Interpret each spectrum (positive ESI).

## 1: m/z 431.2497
strong (>30%): 116.070 [C5H10NO2+] 197.129 [C10H17N2O2+] 199.107 [C9H15N2O3+] 217.118 [C9H17N2O4+] 282.145 [C13H20N3O4+]
medium (5-30%): 86.096 [C5H12N+] 130.086 [C6H12NO2+] 185.092 [C8H13N2O3+] 187.145 [C9H19N2O2+] 298.176 [C14H24N3O4+]
-> C19H35N4O7+; most likely C19H34N4O7 as [M+H]+. No structure assigned. It comes off at 3.8 min.
Ranked candidates for C19H34N4O7 [M+H]+: CC(C)CC(N)C(=O)NC(C(=O)NC(C(=O)N1CCCC1C(=O)O)C(C)O)C(C)O (in silico) 0.07 | CCC(C)C(N)C(=O)NC(C(=O)NC(C(=O)N1CCCC1C(=O)O)C(C)O)C(C)O (in silico) 0.04 | other 0.89

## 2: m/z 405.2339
strong (>30%): 159.114 [C7H15N2O2+] 173.128 [C8H17N2O2+] 219.134 [C9H19N2O4+]
medium (5-30%): 114.091 [C6H12NO+] 132.102 [C6H14NO2+] 160.116 187.108 [C8H15N2O3+] 201.123 [C9H17N2O3+]
weak (<5%): 86.097 [C5H12N+] 274.139 [C11H20N3O5+]
-> C17H33N4O7+; most likely C17H32N4O7 as [M+H]+. No structure assigned. Class: Polypeptides. It comes off at 4.1 min.
Ranked candidates for C17H32N4O7 [M+H]+: CC(C)CC(NC(=O)C(CO)NC(=O)C(NC(=O)C(N)CO)C(C)C)C(=O)O (in silico) 0.16 | CCC(C)C(NC(=O)C(CO)NC(=O)C(NC(=O)C(N)CO)C(C)C)C(=O)O (in silico) 0.06 | other 0.78

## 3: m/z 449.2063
strong (>30%): 150.058 [C5H12NO2S+] 159.077 [C6H11N2O3+] 163.039 [C9H7O3+] 171.112 [C8H15N2O2+] 261.090 [C10H17N2O4S+]
medium (5-30%): 104.053 [C4H10NS+] 124.039 [C6H6NO2+] 187.072 [C7H11N2O4+] 201.125 [C9H17N2O3+] 213.086 [C9H13N2O4+]
-> C18H33N4O7S+; most likely C18H32N4O7S as [M+H]+. No structure assigned. Class: Polypeptides. It comes off at 4.0 min.

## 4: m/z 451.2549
strong (>30%): 120.081 219.149 [C13H19N2O+]
medium (5-30%): 121.083 136.074 171.150 [C9H19N2O+] 205.119 [C8H17N2O4+] 220.152 247.144 [C14H19N2O2+]
weak (<5%): 129.102 199.143 [C10H19N2O2+]
-> Composition C22H35N4O6+; not identified further. Class: Polypeptides. It comes off at 4.3 min.

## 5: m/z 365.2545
strong (>30%): 112.112 [C7H14N+] 163.039 [C9H7O3+] 220.097 [C12H14NO3+]
medium (5-30%): 84.081 [C5H10N+] 120.080 129.101 129.139 [C7H17N2+] 164.042 221.102 291.171 [C16H23N2O3+ (loss of C3H10N2)]
-> C19H33N4O3+; most likely C19H32N4O3 as [M+H]+. No structure assigned. It comes off at 4.0 min.
Ranked candidates for C19H32N4O3 [M+H]+: COC(=O)c1ccc(C(=O)NCCCNCCCCNCCCN)cc1 0.21 | NCCCNCCCCNCCCNC(=O)C=Cc1ccc(O)c(O)c1 (in silico) 0.15 | other 0.64

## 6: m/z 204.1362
strong (>30%): 84.081 [C5H10N+] 120.080
medium (5-30%): 85.086 86.096 [C5H12N+] 91.054 [C7H7+] 103.054 105.071 121.084 129.101 186.089
-> C8H18N3O3+; most likely C8H17N3O3 as [M+H]+. No structure assigned. Class: Carboxylic acids and derivatives. It comes off at 4.2 min.
Ranked candidates for C8H17N3O3 [M+H]+: GK dipeptide, NCCCCC(NC(=O)CN)C(=O)O 0.30 | lysylglycine, NCCCCC(N)C(=O)NCC(=O)O 0.04 | other 0.66

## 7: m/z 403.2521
strong (>30%): 86.095 [C5H12N+] 143.117 [C7H15N2O+]
medium (5-30%): 129.099 130.048 136.074 171.112 [C8H15N2O2+] 199.178 201.120 215.139 [C10H19N2O3+] 233.145
-> C18H35N4O6+; most likely C18H34N4O6 as [M+H]+. No structure assigned. It comes off at 4.4 min.

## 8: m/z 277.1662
strong (>30%): 119.048 [C8H7O+] 147.044 [C9H7O2+]
medium (5-30%): 91.054 [C7H7+] 110.070 145.028 148.047 177.055 218.119 [C13H16NO2+ (loss of CH5N3)] 260.139 [C14H18N3O2+ (loss of NH3)] 277.167 [precursor]
-> C14H20N4O2, [M+H]+: Coumaroyl agmatine or an isomer (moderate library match). NC(N)=NCCCCNC(=O)C=Cc1ccc(O)cc1. (Phenylpropanoids and polyketides > Cinnamic acids and derivatives). It comes off at 4.1 min.

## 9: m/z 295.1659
strong (>30%): 119.050 [C8H7O+] 136.076 [C8H10NO+]
medium (5-30%): 91.055 [C7H7+] 137.079 163.038
weak (<5%): 107.047 118.065 120.052 121.063 [C8H9O+]
-> C15H22N2O4, [M+H]+: H-Tyr-Leu-OH or an isomer (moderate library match). CC(C)CC(NC(=O)C(N)Cc1ccc(O)cc1)C(=O)O Could also be H-Tyr-Ile-OH (CCC(C)C(NC(=O)C(N)Cc1ccc(O)cc1)C(=O)O). Belongs to Organic acids and derivatives > Carboxylic acids and derivatives. It comes off at 3.8 min.

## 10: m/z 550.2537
strong (>30%): 187.144 [C9H19N2O2+]
medium (5-30%): 86.097 [C5H12N+] 129.102 150.059 [C5H12NO2S+] 159.076 [C6H11N2O3+] 187.071 [C7H11N2O4+] 188.147 215.139 [C10H19N2O3+] 261.090 272.160 [C12H22N3O4+]
-> C22H40N5O9S+; most likely C22H39N5O9S as [M+H]+. No structure assigned. It comes off at 4.3 min.

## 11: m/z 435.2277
strong (>30%): 127.086 [C6H11N2O+] 175.090 [C7H15N2OS+]
medium (5-30%): 86.096 [C5H12N+] 104.053 [C4H10NS+] 128.089 172.115 [C9H18NS+] 176.094 203.086 217.136 [C10H21N2OS+] 233.151 [C10H21N2O4+]
-> C18H35N4O6S+; most likely C18H34N4O6S as [M+H]+. No structure assigned. Class: Polypeptides. It comes off at 3.8 min.
Ranked candidates for C18H34N4O6S [M+H]+: CSCCC(NC(=O)C(C)N)C(=O)NC(CC(C)C)C(=O)NC(C(=O)O)C(C)O (in silico) 0.09 | CCC(C)C(NC(=O)C(CCSC)NC(=O)C(C)N)C(=O)NC(C(=O)O)C(C)O (in silico) 0.04 | other 0.87

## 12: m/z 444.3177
strong (>30%): 129.102 200.139 [C9H18N3O2+]
medium (5-30%): 84.081 [C5H10N+] 130.105 197.165 [C11H21N2O+] 224.176 [C12H22N3O+] 245.185 [C12H25N2O3+] 270.180 [C13H24N3O3+] 295.212 [C15H27N4O2+] 313.223 [C15H29N4O3+]
-> C21H42N5O5+; most likely C21H41N5O5 as [M+H]+. No structure assigned. Class: Polypeptides. It comes off at 3.9 min.

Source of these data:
Organism or sample type: Solanum tuberosum
Instrument: maXis Impact
Preparation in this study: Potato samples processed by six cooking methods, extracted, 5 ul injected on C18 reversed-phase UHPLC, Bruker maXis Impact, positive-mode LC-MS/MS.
Flesh color: White
Material: potato tuber
Method: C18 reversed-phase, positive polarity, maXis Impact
Strain: Atlantic
Treatment: Baked
Project: Potato Metabolites - C18-LC-MS/MS - Positive Polarity
